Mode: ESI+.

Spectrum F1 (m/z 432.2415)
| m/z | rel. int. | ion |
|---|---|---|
| 432.2413 | 100 | C21H38NO6S+ (precursor) |
| 414.2321 | 71 | C21H36NO5S+ |
| 368.2263 | 30 | C20H34NO3S+ |
| 304.1207 | 52 | C13H22NO5S+ |
| 293.2111 | 65 | C18H29O3+ |
| 258.1162 | 34 | C12H20NO3S+ |
| 240.1059 | 82 | C12H18NO2S+ |
| 232.1012 | 26 | C10H18NO3S+ |
| 160.0431 | 38 | C6H10NO2S+ |
| 146.0271 | 23 | C5H8NO2S+ |
| 118.0863 | 26 | C5H12NO2+ |
| 109.1014 | 24 | C8H13+ |
| 106.0654 | 42 | C7H8N+ |
| 69.0703 | 82 | C5H9+ |
Annotation?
C21H38NO6S+; most likely C21H37NO6S as [M+H]+. No structure assigned. It comes off at 245 s.

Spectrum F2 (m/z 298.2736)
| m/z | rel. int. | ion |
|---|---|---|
| 280.2636 | 100 | C18H34NO+ |
| 262.2528 | 7 | C18H32N+ |
| 250.2550 | 9 |  |
| 135.1169 | 7 | C10H15+ |
| 119.0858 | 7 | C9H11+ |
| 109.1014 | 19 | C8H13+ |
| 107.0858 | 7 | C8H11+ |
| 97.1014 | 7 | C7H13+ |
| 95.0856 | 33 | C7H11+ |
| 83.0858 | 7 | C6H11+ |
| 81.0701 | 33 | C6H9+ |
| 79.0546 | 8 | C6H7+ |
| 69.0703 | 16 | C5H9+ |
| 67.0547 | 23 | C5H7+ |
Annotation?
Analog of SPB 17:1;O2; mass difference +12.0000, +C. Ion C18H36NO2+, neutral C18H35NO2. Treat the relationship as a lead only. It comes off at 326 s.

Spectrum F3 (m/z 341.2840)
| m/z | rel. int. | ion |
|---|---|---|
| 323.2733 | 100 | C24H35+ |
| 227.1795 | 18 | C17H23+ |
| 213.1634 | 20 | C16H21+ |
| 175.1485 | 13 | C13H19+ |
| 159.1172 | 15 | C12H15+ |
| 149.1326 | 16 | C11H17+ |
| 135.1168 | 21 | C10H15+ |
| 121.1014 | 13 | C9H13+ |
| 109.1012 | 20 | C8H13+ |
| 95.0855 | 30 | C7H11+ |
| 85.1014 | 14 |  |
| 81.0701 | 21 | C6H9+ |
| 71.0858 | 26 |  |
| 57.0704 | 30 |  |
What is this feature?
Level 2: Lithocholic acid | C24H40O3 | [M+H-2H2O]+ | CC(CCC(=O)O)C1CCC2C3CCC4CC(O)CCC4(C)C3CCC12C. Class: Lipids and lipid-like molecules > Steroids and steroid derivatives. It comes off at 402 s.

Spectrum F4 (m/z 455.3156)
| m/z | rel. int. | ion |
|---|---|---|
| 455.3174 | 8 | C29H43O4+ (precursor) |
| 243.1374 | 5 | C16H19O2+ |
| 217.1249 | 7 |  |
| 205.1229 | 21 | C13H17O2+ |
| 184.0743 | 8 |  |
| 165.0914 | 100 | C10H13O2+ |
| 145.1017 | 7 | C11H13+ |
| 133.1021 | 15 | C10H13+ |
| 123.1173 | 6 | C9H15+ |
| 121.1013 | 8 | C9H13+ |
| 109.1012 | 8 | C8H13+ |
| 107.0858 | 15 | C8H11+ |
| 95.0857 | 8 | C7H11+ |
| 71.0495 | 6 | C4H7O+ |
Which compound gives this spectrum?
The ion is C29H43O4+. It comes off at 315 s.
Ranked candidates: 13'-carboxy-alpha-tocotrienol, CC(=CCCC(C)=CCCC1(C)CCc2c(C)c(O)c(C)c(C)c2O1)CCC=C(C)C(=O)O as [M+H]+, p=0.22; COc1cc(C)c(OC)c(CC=C(C)CC(=O)C=C(C)CCC=C(C)CCC(O)C(C)(C)O)c1 as [M+H-H2O]+, p=0.03; something else, p=0.75

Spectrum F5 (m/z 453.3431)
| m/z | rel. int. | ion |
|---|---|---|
| 453.3450 | 30 | C24H45N4O4+ (precursor) |
| 279.2318 | 12 | C18H31O2+ |
| 175.1193 | 100 | C6H15N4O2+ |
| 173.1331 | 6 | C13H17+ |
| 158.0925 | 9 | C6H12N3O2+ |
| 137.1326 | 8 | C10H17+ |
| 123.1168 | 7 | C9H15+ |
| 116.0707 | 16 | C5H10NO2+ |
| 109.1013 | 13 | C8H13+ |
| 95.0857 | 29 | C7H11+ |
| 81.0702 | 29 | C6H9+ |
| 70.0656 | 11 | C4H8N+ |
| 67.0546 | 18 | C5H7+ |
| 60.0561 | 18 |  |
What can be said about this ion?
Ion C24H45N4O4+; neutral C24H44N4O4, RDBE 5; structure open. It comes off at 262 s.

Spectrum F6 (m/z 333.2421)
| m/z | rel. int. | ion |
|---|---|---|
| 333.2421 | 45 | C21H33O3+ (precursor) |
| 328.1327 | 6 |  |
| 291.8670 | 10 |  |
| 123.0441 | 100 | C7H7O2+ |
| 107.0363 | 5 |  |
| 81.0702 | 8 | C6H9+ |
| 57.0703 | 8 | C4H9+ |
What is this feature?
The ion is C21H33O3+. It comes off at 429 s.
Ranked candidates for C21H32O3 [M+H]+: CC1(C)CCCC2(C)C1CCC(C)(O)C2Cc1cc(O)ccc1O, p=0.16; 2-hydroxypropyl 4-(4-pentylcyclohexyl)benzoate, CCCCCC1CCC(c2ccc(C(=O)OCC(C)O)cc2)CC1, p=0.06; CC1(C)CCCC2(C)C1CCC(C)(O)C2Cc1ccc(O)c(O)c1, p=0.05; something else, p=0.73

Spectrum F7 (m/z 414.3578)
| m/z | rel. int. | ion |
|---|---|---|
| 414.3568 | 40 | C24H48NO4+ (precursor) |
| 209.8928 | 5 |  |
| 157.8873 | 5 |  |
| 149.1335 | 6 | C11H17+ |
| 145.0613 | 5 |  |
| 133.1015 | 6 | C10H13+ |
| 121.1021 | 5 | C9H13+ |
| 107.0855 | 6 | C8H11+ |
| 97.1012 | 5 | C7H13+ |
| 95.0859 | 10 | C7H11+ |
| 85.0286 | 100 | C4H5O2+ |
| 60.0812 | 8 | C3H10N+ |
| 57.0704 | 5 | C4H9+ |
| 55.0548 | 4 | C4H7+ |
Annotation?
The ion is C24H48NO4+. Class: Fatty Acyls. It comes off at 402 s.

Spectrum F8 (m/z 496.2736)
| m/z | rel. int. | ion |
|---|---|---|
| 353.2490 | 16 |  |
| 335.2381 | 19 | C21H32FO2+ |
| 184.0738 | 33 | C4H11FN3O4+ |
| 130.0654 | 16 | C9H8N+ |
| 129.1024 | 5 | C6H13N2O+ |
| 126.0221 | 83 |  |
| 120.0809 | 19 | C8H10N+ |
| 110.0716 | 19 |  |
| 104.1073 | 8 | C5H14NO+ |
| 104.0528 | 5 |  |
| 86.0966 | 100 | C5H12N+ |
| 84.0809 | 14 | C5H10N+ |
| 72.0811 | 30 | C4H10N+ |
| 70.0656 | 39 | C4H8N+ |
What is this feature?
Formula C24H35F2N5O4 ([M+H]+), rings plus double bonds: 9. No structure assigned. It comes off at 236 s.

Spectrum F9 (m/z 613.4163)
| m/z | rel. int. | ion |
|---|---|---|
| 131.0705 | 83 | C6H11O3+ |
| 117.0911 | 8 | C6H13O2+ |
| 103.0755 | 13 | C5H11O2+ |
| 86.0966 | 5 |  |
| 59.0497 | 100 | C3H7O+ |
Best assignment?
The ion is C30H61O12+. This ion alone may not settle the call. It comes off at 314 s.

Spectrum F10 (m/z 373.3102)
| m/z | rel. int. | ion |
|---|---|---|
| 373.3105 | 92 | C25H41O2+ (precursor) |
| 177.1639 | 31 | C13H21+ |
| 177.1275 | 31 | C12H17O+ |
| 163.1486 | 37 | C12H19+ |
| 149.1326 | 84 | C11H17+ |
| 147.1170 | 26 | C11H15+ |
| 135.1169 | 100 | C10H15+ |
| 121.1012 | 72 | C9H13+ |
| 109.1013 | 45 | C8H13+ |
| 107.0857 | 49 | C8H11+ |
| 95.0855 | 83 | C7H11+ |
| 93.0700 | 30 | C7H9+ |
| 81.0701 | 59 | C6H9+ |
| 67.0545 | 28 | C5H7+ |
What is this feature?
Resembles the [M+H-H2O]+ spectrum of Lithocholic acid (CC(CCC(=O)O)C1CCC2C3CCC4CC(O)CCC4(C)C3CCC12C, m/z 359.2945); the precursor differs by +CH2. Ion formula C25H41O2+. Suggests one more CH2 (methylated form or homolog). Treat the relationship as a lead only. It comes off at 473 s.

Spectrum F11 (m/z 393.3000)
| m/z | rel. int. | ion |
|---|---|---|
| 375.2903 | 47 | C24H39O3+ |
| 123.0441 | 100 | C7H7O2+ |
| 95.0856 | 10 | C7H11+ |
| 81.0702 | 4 | C6H9+ |
What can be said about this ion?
C24H41O4+; most likely C24H40O4 as [M+H]+. No structure assigned. It comes off at 430 s.
Ranked candidates for C24H40O4 [M+H]+: O=C(O)CCCCCCCCCCCCCCCCCc1cc(O)cc(O)c1 (in silico), p=0.07; Dihydromerulinic acid A, CCCCCCCCCCCCCCCCCc1cc(O)cc(O)c1C(=O)O, p=0.06; 18-(2,6-dihydroxyphenyl)octadecanoic acid, O=C(O)CCCCCCCCCCCCCCCCCc1c(O)cccc1O, p=0.03; something else, p=0.84

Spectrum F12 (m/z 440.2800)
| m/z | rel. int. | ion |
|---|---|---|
| 440.2779 | 10 | C27H38NO4+ (precursor) |
| 422.2682 | 4 | C27H36NO3+ |
| 184.0736 | 100 | C9H12O4+• |
| 104.1071 | 100 | C5H14NO+ |
| 86.0967 | 23 | C5H12N+ |
Identity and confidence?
Formula C27H37NO4 ([M+H]+), rings plus double bonds: 10. No structure assigned. It comes off at 301 s.

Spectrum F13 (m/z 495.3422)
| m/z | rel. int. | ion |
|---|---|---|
| 495.3452 | 50 | C27H47N2O6+ (precursor) |
| 477.3326 | 34 | C27H45N2O5+ |
| 449.3373 | 9 | C26H45N2O4+ |
| 432.3117 | 27 | C26H42NO4+ |
| 334.2387 | 19 | C20H32NO3+ |
| 320.2226 | 24 | C19H30NO3+ |
| 255.1704 | 80 | C13H23N2O3+ |
| 183.1858 | 54 | C11H23N2+ |
| 166.1590 | 35 | C11H20N+ |
| 128.1071 | 21 | C7H14NO+ |
| 128.0707 | 28 | C6H10NO2+ |
| 100.1122 | 19 | C6H14N+ |
| 86.0965 | 9 | C5H12N+ |
| 84.0810 | 100 | C5H10N+ |
What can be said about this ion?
The ion is C27H47N2O6+. Class: Carboxylic acids and derivatives. It comes off at 300 s.

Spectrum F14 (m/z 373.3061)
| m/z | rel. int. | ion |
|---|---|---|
| 356.2663 | 5 |  |
| 355.2986 | 6 |  |
| 355.2637 | 33 |  |
| 337.2859 | 11 | C20H37N2O2+ |
| 333.1509 | 7 |  |
| 213.1641 | 5 |  |
| 161.1328 | 5 | C12H17+ |
| 159.1170 | 6 | C12H15+ |
| 145.1016 | 5 | C11H13+ |
| 116.0710 | 9 | C5H10NO2+ |
| 115.0868 | 100 | C5H11N2O+ |
| 107.0858 | 7 | C8H11+ |
| 95.0855 | 5 | C7H11+ |
| 70.0655 | 27 | C4H8N+ |
Annotation?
C20H41N2O4+; most likely C20H40N2O4 as [M+H]+. No structure assigned. Class: Carboxylic acids and derivatives. It comes off at 305 s.

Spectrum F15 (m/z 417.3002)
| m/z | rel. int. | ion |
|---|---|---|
| 399.2884 | 5 | C26H39O3+ |
| 205.1226 | 16 | C13H17O2+ |
| 203.1075 | 7 | C13H15O2+ |
| 191.1063 | 7 | C12H15O2+ |
| 177.0909 | 14 | C11H13O2+ |
| 165.0911 | 100 | C10H13O2+ |
| 163.1478 | 6 | C12H19+ |
| 149.0964 | 6 | C10H13O+ |
| 137.0598 | 7 | C8H9O2+ |
| 123.0443 | 7 | C7H7O2+ |
| 109.1011 | 9 | C8H13+ |
| 95.0857 | 19 | C7H11+ |
| 81.0699 | 19 | C6H9+ |
| 69.0702 | 6 | C5H9+ |
Identity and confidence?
The ion is C26H41O4+. Class: Prenol lipids. It comes off at 459 s.

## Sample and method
Source: Mus musculus
Mass spectrometer: Q Exactive
Material: colon
Extract: methanol-water (1:1)
Method: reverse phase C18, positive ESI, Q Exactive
Project: ABX 3D Mouse Plates 1-16
Accession: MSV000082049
